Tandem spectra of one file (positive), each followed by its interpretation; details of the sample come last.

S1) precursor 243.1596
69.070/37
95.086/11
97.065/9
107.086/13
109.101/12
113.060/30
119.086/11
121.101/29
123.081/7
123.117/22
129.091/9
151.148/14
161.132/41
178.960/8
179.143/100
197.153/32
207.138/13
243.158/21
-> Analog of FA 12:2;O2; mass difference +14.0157, +CH2. (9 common, 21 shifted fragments) Ion C13H23O4+, neutral C13H22O4. Treat the relationship as a lead only. Elutes at 5.3 min.
Peak assignments: 243.158 C13H23O4+ precursor; 207.138 C13H19O2+ (loss of 2 H2O); 197.153 C12H21O2+ (loss of CH2O2); 179.143 C12H19O+ (loss of CH2O2 + H2O); 161.132 C12H17+ (loss of CH6O4); 151.148 C11H19+ (loss of C2H4O4); 123.117 C9H15+; 123.081 C8H11O+; 121.101 C9H13+; 119.086 C9H11+; 113.060 C6H9O2+; 109.101 C8H13+; 107.086 C8H11+; 97.065 C6H9O+; 95.086 C7H11+; 69.070 C5H9+

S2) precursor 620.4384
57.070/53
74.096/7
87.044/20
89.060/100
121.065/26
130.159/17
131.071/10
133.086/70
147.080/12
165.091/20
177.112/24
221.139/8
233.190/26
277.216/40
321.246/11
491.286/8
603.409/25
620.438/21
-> Ion formula C32H62NO10+; adduct and structure open. Elutes at 5.3 min.
Peak assignments: 620.438 C32H62NO10+ precursor; 603.409 C32H59O10+ (loss of NH3); 491.286 C24H43O10+; 321.246 C23H31N+•; 277.216 C18H29O2+; 233.190 C16H25O+; 221.139 C10H21O5+; 177.112 C8H17O4+; 165.091 C10H13O2+; 147.080 C10H11O+; 131.071 C6H11O3+; 121.065 C8H9O+; 89.060 C4H9O2+; 87.044 C4H7O2+; 57.070 C4H9+

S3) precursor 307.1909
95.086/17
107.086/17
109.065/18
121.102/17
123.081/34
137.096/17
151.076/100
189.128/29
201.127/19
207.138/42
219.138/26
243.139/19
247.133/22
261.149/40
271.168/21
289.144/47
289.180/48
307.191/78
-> Ion formula C18H27O4+; adduct and structure open. Elutes at 5.4 min.
Peak assignments: 307.191 C18H27O4+ precursor; 289.180 C18H25O3+ (loss of H2O); 271.168 C18H23O2+ (loss of 2 H2O); 261.149 C16H21O3+ (loss of C2H6O); 247.133 C15H19O3+ (loss of C3H8O); 243.139 C16H19O2+ (loss of C2H8O2); 219.138 C14H19O2+ (loss of C4H8O2); 207.138 C13H19O2+; 201.127 C14H17O+; 189.128 C13H17O+; 151.076 C9H11O2+; 137.096 C9H13O+; 123.081 C8H11O+; 121.102 C9H13+; 109.065 C7H9O+; 107.086 C8H11+; 95.086 C7H11+

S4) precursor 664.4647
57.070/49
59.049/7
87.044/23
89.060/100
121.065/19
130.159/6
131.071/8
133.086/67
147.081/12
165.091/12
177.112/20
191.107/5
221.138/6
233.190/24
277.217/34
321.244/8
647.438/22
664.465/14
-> Ion formula C34H66NO11+; adduct and structure open. Likely class: Benzene and substituted derivatives. Elutes at 5.4 min.
Peak assignments: 664.465 C34H66NO11+ precursor; 647.438 C34H63O11+ (loss of NH3); 321.244 C20H33O3+; 277.217 C18H29O2+; 233.190 C16H25O+; 221.138 C10H21O5+; 191.107 C12H15O2+; 177.112 C8H17O4+; 165.091 C10H13O2+; 147.081 C10H11O+; 131.071 C6H11O3+; 121.065 C8H9O+; 89.060 C4H9O2+; 87.044 C4H7O2+; 59.049 C3H7O+; 57.070 C4H9+

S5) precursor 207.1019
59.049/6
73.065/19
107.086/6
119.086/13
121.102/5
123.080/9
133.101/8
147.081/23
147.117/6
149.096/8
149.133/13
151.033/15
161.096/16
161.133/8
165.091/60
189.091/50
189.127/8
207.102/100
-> Ion formula C12H15O3+; adduct and structure open. Elutes at 5.4 min.
Peak assignments: 207.102 C12H15O3+ precursor; 189.091 C12H13O2+ (loss of H2O); 165.091 C10H13O2+ (loss of C2H2O); 161.096 C11H13O+ (loss of CH2O2); 149.096 C10H13O+ (loss of C2H2O2); 147.081 C10H11O+ (loss of C2H4O2); 123.080 C8H11O+ (loss of C4H4O2); 121.102 C9H13+ (loss of C3H2O3); 119.086 C9H11+ (loss of C3H4O3); 107.086 C8H11+; 73.065 C4H9O+; 59.049 C3H7O+

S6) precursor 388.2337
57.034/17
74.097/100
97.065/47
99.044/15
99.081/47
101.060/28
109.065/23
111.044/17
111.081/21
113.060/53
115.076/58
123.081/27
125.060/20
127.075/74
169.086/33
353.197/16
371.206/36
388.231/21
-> Ion formula C19H34NO7+; adduct and structure open. Elutes at 5.4 min.
Peak assignments: 388.231 C19H34NO7+ precursor; 371.206 C19H31O7+ (loss of NH3); 353.197 C19H29O6+ (loss of H2O + NH3); 169.086 C9H13O3+; 127.075 C7H11O2+; 125.060 C7H9O2+; 123.081 C8H11O+; 115.076 C6H11O2+; 113.060 C6H9O2+; 111.081 C7H11O+; 111.044 C6H7O2+; 109.065 C7H9O+; 101.060 C5H9O2+; 99.081 C6H11O+; 99.044 C5H7O2+; 97.065 C6H9O+; 57.034 C3H5O+

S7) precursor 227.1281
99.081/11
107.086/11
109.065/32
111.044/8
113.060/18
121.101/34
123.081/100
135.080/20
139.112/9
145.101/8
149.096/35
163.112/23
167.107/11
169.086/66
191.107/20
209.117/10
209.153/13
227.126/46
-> Likely formula C12H18O4 ([M+H]+, ion C12H19O4+). Elutes at 5.6 min.
Peak assignments: 227.126 C12H19O4+ precursor; 209.117 C12H17O3+ (loss of H2O); 191.107 C12H15O2+ (loss of 2 H2O); 169.086 C9H13O3+ (loss of C3H6O); 167.107 C10H15O2+ (loss of C2H4O2); 163.112 C11H15O+ (loss of CH2O2 + H2O); 149.096 C10H13O+ (loss of C2H6O3); 145.101 C11H13+ (loss of CH6O4); 139.112 C9H15O+ (loss of C3H4O3); 135.080 C9H11O+ (loss of C3H8O3); 123.081 C8H11O+; 121.101 C9H13+; 113.060 C6H9O2+; 111.044 C6H7O2+; 109.065 C7H9O+; 107.086 C8H11+; 99.081 C6H11O+

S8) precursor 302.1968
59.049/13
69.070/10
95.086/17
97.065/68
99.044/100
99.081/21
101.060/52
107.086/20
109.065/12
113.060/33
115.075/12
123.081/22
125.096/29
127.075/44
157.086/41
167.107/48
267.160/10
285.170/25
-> Ion formula C15H28NO5+; adduct and structure open. Elutes at 5.7 min.
Peak assignments: 285.170 C15H25O5+ (loss of NH3); 267.160 C15H23O4+ (loss of H2O + NH3); 167.107 C10H15O2+; 157.086 C8H13O3+; 127.075 C7H11O2+; 125.096 C8H13O+; 123.081 C8H11O+; 115.075 C6H11O2+; 113.060 C6H9O2+; 109.065 C7H9O+; 107.086 C8H11+; 101.060 C5H9O2+; 99.081 C6H11O+; 99.044 C5H7O2+; 97.065 C6H9O+; 95.086 C7H11+; 69.070 C5H9+; 59.049 C3H7O+

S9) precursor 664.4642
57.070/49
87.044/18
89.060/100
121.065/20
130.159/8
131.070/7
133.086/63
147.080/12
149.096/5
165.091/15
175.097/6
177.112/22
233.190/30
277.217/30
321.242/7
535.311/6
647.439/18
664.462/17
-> Ion formula C34H66NO11+; adduct and structure open. Elutes at 5.7 min.
Peak assignments: 664.462 C34H66NO11+ precursor; 647.439 C34H63O11+ (loss of NH3); 535.311 C26H47O11+; 321.242 C20H33O3+; 277.217 C18H29O2+; 233.190 C16H25O+; 177.112 C8H17O4+; 175.097 C8H15O4+; 165.091 C10H13O2+; 149.096 C10H13O+; 147.080 C10H11O+; 131.070 C6H11O3+; 121.065 C8H9O+; 89.060 C4H9O2+; 87.044 C4H7O2+; 57.070 C4H9+

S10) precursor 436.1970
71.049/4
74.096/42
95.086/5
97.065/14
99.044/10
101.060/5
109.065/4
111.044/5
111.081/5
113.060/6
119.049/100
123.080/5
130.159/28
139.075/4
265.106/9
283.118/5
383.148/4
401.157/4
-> Ion formula C22H30NO8+; adduct and structure open. Likely class: Benzene and substituted derivatives. Elutes at 5.7 min.
Peak assignments: 401.157 C22H25O7+ (loss of H2O + NH3); 283.118 C14H19O6+; 265.106 C14H17O5+; 123.080 C8H11O+; 119.049 C8H7O+; 113.060 C6H9O2+; 111.081 C7H11O+; 111.044 C6H7O2+; 109.065 C7H9O+; 101.060 C5H9O2+; 99.044 C5H7O2+; 97.065 C6H9O+; 95.086 C7H11+; 71.049 C4H7O+

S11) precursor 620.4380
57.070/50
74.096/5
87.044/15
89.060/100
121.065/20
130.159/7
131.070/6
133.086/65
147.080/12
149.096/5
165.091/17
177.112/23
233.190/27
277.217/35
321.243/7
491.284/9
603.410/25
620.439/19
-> Ion formula C32H62NO10+; adduct and structure open. Elutes at 5.7 min.
Peak assignments: 620.439 C32H62NO10+ precursor; 603.410 C32H59O10+ (loss of NH3); 491.284 C24H43O10+; 321.243 C20H33O3+; 277.217 C18H29O2+; 233.190 C16H25O+; 177.112 C8H17O4+; 165.091 C10H13O2+; 149.096 C10H13O+; 147.080 C10H11O+; 131.070 C6H11O3+; 121.065 C8H9O+; 89.060 C4H9O2+; 87.044 C4H7O2+; 57.070 C4H9+

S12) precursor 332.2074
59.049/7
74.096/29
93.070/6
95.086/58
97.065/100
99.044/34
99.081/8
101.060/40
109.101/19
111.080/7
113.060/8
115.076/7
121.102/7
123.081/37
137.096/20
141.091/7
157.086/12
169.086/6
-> Ion formula C16H30NO6+; adduct and structure open. Elutes at 5.7 min.
Peak assignments: 169.086 C9H13O3+; 157.086 C8H13O3+; 141.091 C8H13O2+; 137.096 C9H13O+; 123.081 C8H11O+; 121.102 C9H13+; 115.076 C6H11O2+; 113.060 C6H9O2+; 111.080 C7H11O+; 109.101 C8H13+; 101.060 C5H9O2+; 99.081 C6H11O+; 99.044 C5H7O2+; 97.065 C6H9O+; 95.086 C7H11+; 93.070 C7H9+; 59.049 C3H7O+

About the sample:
Study organism: Cyanobacteria
MS platform: Q Exactive
Study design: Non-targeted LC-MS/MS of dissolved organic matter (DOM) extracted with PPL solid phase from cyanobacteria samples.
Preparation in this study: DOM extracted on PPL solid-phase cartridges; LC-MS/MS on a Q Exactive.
Material: dissolved organic matter PPL extract
Extract: PPL solid phase extraction
Study: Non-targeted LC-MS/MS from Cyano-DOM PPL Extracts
